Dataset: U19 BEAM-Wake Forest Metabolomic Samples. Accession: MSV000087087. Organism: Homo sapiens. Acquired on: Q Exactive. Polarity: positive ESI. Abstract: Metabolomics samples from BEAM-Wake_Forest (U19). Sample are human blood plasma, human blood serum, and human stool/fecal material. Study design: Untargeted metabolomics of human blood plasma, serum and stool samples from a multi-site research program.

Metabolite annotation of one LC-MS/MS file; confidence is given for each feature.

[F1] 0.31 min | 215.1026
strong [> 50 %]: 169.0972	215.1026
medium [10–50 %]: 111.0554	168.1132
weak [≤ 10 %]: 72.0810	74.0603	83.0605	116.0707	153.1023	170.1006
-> Main product ions: 169.0972 C8H13N2O2+, 153.1023 C8H13N2O+, 111.0554 C5H7N2O+, 83.0605 C4H7N2+. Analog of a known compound (CC(O)CNC(Cc1cnc[nH]1)C(=O)O); mass difference +0.9840, +O -HN. Ion C9H15N2O4+, neutral C9H14N2O4. The link is tentative.

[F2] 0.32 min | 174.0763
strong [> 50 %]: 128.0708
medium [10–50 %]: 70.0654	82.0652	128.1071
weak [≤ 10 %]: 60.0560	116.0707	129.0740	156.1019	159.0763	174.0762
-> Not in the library, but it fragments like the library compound (CCC(NC(C)C(=O)O)C(=O)O) offset by -2.0157 = -H2. So [M+H]+ of C7H11NO4. The link is tentative.

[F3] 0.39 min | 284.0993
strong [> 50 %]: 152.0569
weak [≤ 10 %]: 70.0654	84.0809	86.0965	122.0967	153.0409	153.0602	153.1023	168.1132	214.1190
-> Fragments: 168.1132 C8H14N3O+, 153.0409 C5H5N4O2+, 152.0569 C5H6N5O+, 70.0654 C4H8N+. C10H14N5O5+; most likely C10H13N5O5 as [M+H]+. No structure assigned. Estimated probability 1.00.
Possible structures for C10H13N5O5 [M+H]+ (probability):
17% Guanosine, Nc1nc2c(ncn2C2OC(CO)C(O)C2O)c(=O)[nH]1
6% O=c1[nH]c(NC2OCC(O)C(O)C2O)nc2nc[nH]c12
4% Crotonoside, Nc1nc(O)nc2c1ncn2C1OC(CO)C(O)C1O
3% Nc1nc2c(ncn2C2(O)COC(CO)C2O)c(=O)[nH]1
70% none of these

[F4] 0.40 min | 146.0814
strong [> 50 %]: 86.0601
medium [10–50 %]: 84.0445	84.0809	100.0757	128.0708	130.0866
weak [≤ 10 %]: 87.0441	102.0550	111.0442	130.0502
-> C6H12NO3+; most likely C6H11NO3 as [M+H]+. No structure assigned. Estimated probability 0.87.

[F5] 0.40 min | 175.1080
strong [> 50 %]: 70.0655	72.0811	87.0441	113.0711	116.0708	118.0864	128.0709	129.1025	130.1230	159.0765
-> Fragments: 128.0709 C6H10NO2+, 72.0811 C4H10N+, 70.0655 C4H8N+. C7H15N2O3+; most likely C7H14N2O3 as [M+H]+. No structure assigned. Estimated probability 0.82.
Possible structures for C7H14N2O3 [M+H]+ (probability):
19% Gly-Val, CC(C)C(NC(=O)CN)C(=O)O
81% none of these

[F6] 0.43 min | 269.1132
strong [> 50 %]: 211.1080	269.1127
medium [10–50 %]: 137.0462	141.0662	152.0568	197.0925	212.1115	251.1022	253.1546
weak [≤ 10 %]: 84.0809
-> The ion is C12H17N2O5+. Class: Carboxylic acids and derivatives. Estimated probability 0.97.

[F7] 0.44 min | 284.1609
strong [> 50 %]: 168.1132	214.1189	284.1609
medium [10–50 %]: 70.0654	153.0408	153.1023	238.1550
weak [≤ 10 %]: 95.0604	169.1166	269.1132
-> Peaks explained: 238.1550 C12H20N3O2+, 214.1189 C9H16N3O3+, 168.1132 C8H14N3O+, 153.1023 C8H13N2O+, 95.0604 C5H7N2+, 70.0654 C4H8N+. C13H22N3O4+; most likely C13H21N3O4 as [M+H]+. No structure assigned. Estimated probability 0.80.

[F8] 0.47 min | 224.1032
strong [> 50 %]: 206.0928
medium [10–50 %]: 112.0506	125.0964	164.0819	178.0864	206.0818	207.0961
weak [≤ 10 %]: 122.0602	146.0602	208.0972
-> Fragment formulas: 206.0928 C10H12N3O2+, 112.0506 C4H6N3O+. C10H14N3O3+; most likely C10H13N3O3 as [M+H]+. No structure assigned. Estimated probability 0.77.
